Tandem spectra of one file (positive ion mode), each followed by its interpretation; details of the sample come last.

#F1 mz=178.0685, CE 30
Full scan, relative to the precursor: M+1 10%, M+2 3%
178.069:100[C10H12NS+ (precursor)] 163.045:24[C9H9NS+•] 136.022:9[C7H6NS+] 164.971:2 137.026:1 164.944:1 59.078:1
Assignment: Likely formula C10H11NS ([M+H]+, ion C10H12NS+). (p = 0.95). Observed at 647 s.
Structure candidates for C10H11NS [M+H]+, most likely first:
2-propan-2-yl-1,3-benzothiazole, CC(C)c1nc2ccccc2s1, p=0.07
2-propan-2-ylthieno[2,3-b]pyridine, CC(C)c1cc2cccnc2s1, p=0.04
other, p=0.89

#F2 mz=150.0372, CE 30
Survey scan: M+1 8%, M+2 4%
150.037:100[C8H8NS+ (precursor)] 109.011:10[C6H5S+] 65.039:1[C5H5+]
Assignment: Ion formula C8H8NS+; adduct and structure open. Likely class: Benzothiazoles. (p = 1.00). Observed at 643 s.

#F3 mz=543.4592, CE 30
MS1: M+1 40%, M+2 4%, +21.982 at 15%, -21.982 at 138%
95.086:100[C7H11+] 543.459:97[C36H63OS+ (precursor)] 81.071:90[C6H9+] 69.071:69[C5H9+] 109.102:64[C8H13+] 83.086:55[C6H11+] 67.055:47[C5H7+] 57.071:43[C4H9+] 71.086:41[C5H11+] 93.070:38[C7H9+] 121.102:34[C9H13+] 97.102:32[C7H13+] 107.086:31[C8H11+] 55.055:28[C4H7+] 123.117:27[C9H15+] 175.058:27[C11H11S+] 135.117:24[C10H15+] 105.071:24[C8H9+] 119.086:21[C9H11+] 85.102:21[C6H13+] 149.042:19[C9H9S+] 133.101:19[C10H13+] 189.074:12[C12H13S+] 163.058:12[C10H11S+] 91.055:12[C7H7+] 161.041:11 145.101:10[C11H13+] 203.089:10[C13H15S+]
Assignment: The ion is best explained as C36H63OS+. Observed at 642 s.

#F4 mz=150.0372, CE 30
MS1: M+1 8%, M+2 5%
150.037:100[C8H8NS+ (precursor)] 109.011:12[C6H5S+] 121.029:1
Assignment: Ion formula C8H8NS+; adduct and structure open. (p = 1.00). Observed at 657 s.

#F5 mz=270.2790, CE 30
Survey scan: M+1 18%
270.279:100[C17H36NO+ (precursor)] 71.086:77[C5H11+] 57.071:63[C4H9+] 158.154:57[C9H20NO+] 164.965:25 140.861:13 103.059:11 131.872:10
Assignment: Likely formula C17H35NO ([M+H]+, ion C17H36NO+). (p = 0.95). Observed at 640 s.
Structure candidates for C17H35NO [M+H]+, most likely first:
N,N-bis(2-ethylhexyl)formamide, CCCCC(CC)CN(C=O)CC(CC)CCCC, p=0.28
N,N-dioctylformamide, CCCCCCCCN(C=O)CCCCCCCC, p=0.06
N-octylnonanamide, CCCCCCCCNC(=O)CCCCCCCC, p=0.04
other, p=0.62

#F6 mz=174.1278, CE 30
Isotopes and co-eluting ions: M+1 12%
174.128:100[C12H16N+ (precursor)] 132.081:38[C9H10N+] 118.065:13[C8H8N+] 159.105:11[C11H13N+•] 145.089:10[C10H11N+•] 144.081:6[C10H10N+] 158.097:4[C11H12N+] 106.066:4 146.097:3 131.073:2 117.058:2
Assignment: Level 2: 2,2,4-Trimethyl-1,2-dihydroquinoline | C12H15N | [M+H]+ | CC1=CC(C)(C)Nc2ccccc21. Belongs to Quinolines and derivatives. Observed at 647 s.

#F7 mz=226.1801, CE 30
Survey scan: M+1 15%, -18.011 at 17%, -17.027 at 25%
81.071:100[C6H9+] 95.086:73[C7H11+] 67.055:35[C5H7+] 93.070:30[C7H9+] 107.086:26[C8H11+] 131.086:24[C10H11+] 164.967:22 79.055:21[C6H7+] 165.030:19 194.964:18 94.925:17 195.166:17 195.149:16 55.037:14
Assignment: Ion formula C13H24NO2+; adduct and structure open. (p = 1.00). Observed at 654 s.

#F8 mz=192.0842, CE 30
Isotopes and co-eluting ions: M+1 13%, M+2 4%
192.084:100[C11H14NS+ (precursor)] 163.045:14[C9H9NS+•] 149.030:13[C8H7NS+•] 150.037:8[C8H8NS+] 164.975:3 119.049:3 80.102:1 68.983:1
Assignment: Ion formula C11H14NS+; adduct and structure open. (p = 0.99). Observed at 655 s.

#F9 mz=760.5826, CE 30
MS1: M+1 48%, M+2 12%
184.074:100[C5H15NO4P+] 86.097:43[C5H12N+] 125.000:22[C2H6O4P+] 60.082:9[C3H10N+]
Assignment: [M+H]+ of PC 34:1, C42H82NO8P (rule-based lipid annotation). Only the total of carbons and double bonds is known. Observed at 654 s.

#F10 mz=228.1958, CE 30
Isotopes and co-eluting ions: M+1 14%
95.086:100[C7H11+] 81.071:67[C6H9+] 67.055:64[C5H7+] 109.102:62[C8H13+] 83.086:46[C6H11+] 164.973:28 55.055:22[C4H7+] 175.148:18 93.070:17[C7H9+] 180.807:12 97.102:11[C7H13+] 76.021:10
Assignment: Ion formula C13H26NO2+; adduct and structure open. (p = 1.00). Observed at 653 s.

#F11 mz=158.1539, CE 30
158.154:100[C9H20NO+ (precursor)] 102.092:73[C5H12NO+] 57.071:16[C4H9+] 143.073:11 74.097:11[C4H12N+] 100.076:10[C5H10NO+] 72.045:9[C3H6NO+] 53.067:7
Assignment: Likely formula C9H19NO ([M+H]+, ion C9H20NO+). (p = 0.95). Observed at 648 s.

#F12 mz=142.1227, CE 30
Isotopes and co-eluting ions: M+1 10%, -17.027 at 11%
142.123:100[C8H16NO+ (precursor)] 60.045:95[C2H6NO+] 83.086:62[C6H11+] 55.055:16[C4H7+] 53.059:9
Assignment: Likely formula C8H15NO ([M+H]+, ion C8H16NO+). (p = 0.91). Observed at 660 s.
Structure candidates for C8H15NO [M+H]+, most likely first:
N-Cyclohexylacetamide, CC(=O)NC1CCCCC1, p=0.47
other, p=0.53

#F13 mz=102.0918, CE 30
74.097:100[C4H12N+] 102.092:61[C5H12NO+ (precursor)] 58.066:35[C3H8N+] 74.061:17[C3H8NO+] 72.082:16[C4H10N+]
Assignment: Ion formula C5H12NO+; adduct and structure open. (p = 0.94). Observed at 653 s.

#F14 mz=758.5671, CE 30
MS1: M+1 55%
184.074:100[C5H15NO4P+] 86.097:44[C5H12N+] 125.000:21[C2H6O4P+] 60.082:8[C3H10N+] 73.048:7 149.045:4[C5H9O5+]
Assignment: [M+H]+ of PC 34:2, C42H80NO8P (rule-based lipid annotation). Observed at 645 s.

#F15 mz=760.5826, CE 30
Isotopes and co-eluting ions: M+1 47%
184.074:100[C5H15NO4P+] 86.097:44[C5H12N+] 125.000:21[C2H6O4P+] 60.082:8[C3H10N+]
Assignment: PC 34:1, C42H82NO8P, [M+H]+; phosphatidylcholine by its class-specific fragments. Observed at 646 s.

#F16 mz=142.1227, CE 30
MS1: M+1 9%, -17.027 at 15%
60.045:100[C2H6NO+] 142.123:50[C8H16NO+ (precursor)] 83.086:22[C6H11+] 55.055:12[C4H7+] 82.066:9[C5H8N+] 83.050:8[C5H7O+]
Assignment: Ion formula C8H16NO+; adduct and structure open. (p = 1.00). Observed at 652 s.

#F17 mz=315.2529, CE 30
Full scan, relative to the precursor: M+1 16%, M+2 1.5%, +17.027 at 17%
121.101:100[C9H13+] 139.112:70[C9H15O+] 203.128:35[C10H19O4+] 164.977:28 69.071:27[C5H9+] 81.071:26[C6H9+] 97.102:23[C7H13+] 95.086:21[C7H11+] 93.071:19[C7H9+] 79.055:17[C6H7+] 120.104:15 69.061:12
Assignment: Likely formula C18H34O4 ([M+H]+, ion C18H35O4+). (p = 0.99). Observed at 646 s.
Structure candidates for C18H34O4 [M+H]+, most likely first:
Dibutyl sebacate, CCCCOC(=O)CCCCCCCCC(=O)OCCCC, p=0.26
10-octoxy-10-oxodecanoic acid, CCCCCCCCOC(=O)CCCCCCCCC(=O)O, p=0.05
bis(2-methylpropyl) decanedioate, CC(C)COC(=O)CCCCCCCCC(=O)OCC(C)C, p=0.04
other, p=0.65

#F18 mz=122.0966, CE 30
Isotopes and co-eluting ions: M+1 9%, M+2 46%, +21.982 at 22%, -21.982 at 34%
122.097:100[C8H12N+ (precursor)] 107.073:17[C7H9N+•] 105.070:4[C8H9+] 62.930:4 94.065:3[C6H8N+] 79.018:2 67.096:2 52.923:1 57.950:1
Assignment: Likely formula C8H11N ([M+H]+, ion C8H12N+). (p = 0.98). Observed at 640 s.
Structure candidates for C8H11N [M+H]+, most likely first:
3,5-Xylidine, Cc1cc(C)cc(N)c1, p=0.27
2-methyl-6-methylidenecyclohexa-2,4-dien-1-amine, C=C1C=CC=C(C)C1N, p=0.07
2,5-Xylidine, Cc1ccc(C)c(N)c1, p=0.05
other, p=0.61

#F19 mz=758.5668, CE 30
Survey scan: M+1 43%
184.074:100[C5H15NO4P+] 86.097:45[C5H12N+] 125.000:22[C2H6O4P+] 60.082:9[C3H10N+] 73.048:6
Assignment: phosphatidylcholine; PC 34:2; C42H80NO8P; [M+H]+. Only the total of carbons and double bonds is known. Observed at 653 s.

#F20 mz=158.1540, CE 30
158.154:100[C9H20NO+ (precursor)] 102.092:62[C5H12NO+] 74.097:14[C4H12N+] 100.077:11[C5H10NO+] 117.103:10 143.074:10 143.933:9 57.071:9[C4H9+] 53.967:7
Assignment: Likely formula C9H19NO ([M+H]+, ion C9H20NO+). (p = 0.94). Observed at 659 s.
Structure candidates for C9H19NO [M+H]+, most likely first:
isovaleryl diethylamide, CCN(CC)C(=O)CC(C)C, p=0.08
N,N-diethylpentanamide, CCCCC(=O)N(CC)CC, p=0.04
N-(2-methylpropyl)pentanamide, CCCCC(=O)NCC(C)C, p=0.03
other, p=0.85

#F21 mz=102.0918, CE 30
74.097:100[C4H12N+] 102.092:56[C5H12NO+ (precursor)] 58.066:32[C3H8N+] 74.061:18[C3H8NO+] 72.082:13[C4H10N+] 60.045:8[C2H6NO+] 59.074:6
Assignment: Ion formula C5H12NO+; adduct and structure open. (p = 0.94). Observed at 645 s.

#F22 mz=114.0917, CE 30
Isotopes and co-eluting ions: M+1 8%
114.092:100[C6H12NO+ (precursor)] 79.055:10[C6H7+] 69.071:7[C5H9+] 96.081:7[C6H10N+] 58.066:3 97.065:3[C6H9O+] 72.082:1[C4H10N+] 67.055:1[C5H7+] 71.086:1[C5H11+]
Assignment: Neutral formula C6H11NO ([M+H]+); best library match Caprolactam, SMILES O=C1CCCCCN1. Ambiguous: Cyclohexanone oxime (ON=C1CCCCC1) fits too. (Organoheterocyclic compounds > Lactams). Observed at 647 s.

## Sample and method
Species: Homo sapiens
Acquired on: Thermo Q Exactive Orbitrap
Method: positive mode, reversed phase
Strain: T24 bladder cancer cell line
Time: 24 h
Material: cultured cells
Sample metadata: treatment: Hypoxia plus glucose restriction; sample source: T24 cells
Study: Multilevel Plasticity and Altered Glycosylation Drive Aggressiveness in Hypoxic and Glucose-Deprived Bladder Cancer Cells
